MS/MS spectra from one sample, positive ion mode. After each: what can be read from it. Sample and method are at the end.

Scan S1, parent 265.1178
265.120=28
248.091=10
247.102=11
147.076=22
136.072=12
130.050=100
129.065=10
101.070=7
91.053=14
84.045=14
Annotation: Diagnostic: 91.053 benzyl/tropylium. Level 3: C13H16N2O4 | [M+H]+ | Phenylacetylglutamine or isomer | NC(=O)CCC(NC(=O)Cc1ccccc1)C(=O)O. Belongs to Organic acids and derivatives > Carboxylic acids and derivatives. RT = 107 s

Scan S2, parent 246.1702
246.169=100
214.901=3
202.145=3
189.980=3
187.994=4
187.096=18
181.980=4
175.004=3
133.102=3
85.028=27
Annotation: Peaks explained: 187.096 C9H15O4+, 133.102 C10H13+, 85.028 C4H5O2+. Ion formula C12H24NO4+; adduct and structure open. Confidence 0.98. RT = 103 s

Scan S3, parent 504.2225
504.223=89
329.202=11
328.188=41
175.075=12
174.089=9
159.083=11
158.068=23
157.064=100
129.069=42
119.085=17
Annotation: Assigned ions: 328.188 C20H26NO3+, 175.075 C11H11O2+, 157.064 C11H9O+, 129.069 C10H9+, 119.085 C9H11+. Ion formula C26H34NO9+; adduct and structure open. Confidence 0.97. RT = 109 s

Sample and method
Organism or sample type: Homo sapiens
Acquired on: maXis 4G
Preparation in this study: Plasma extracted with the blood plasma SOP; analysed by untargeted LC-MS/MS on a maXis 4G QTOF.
Clinical group: liver cirrhosis
Material: blood plasma
Study: Nobel twin study blood plasma
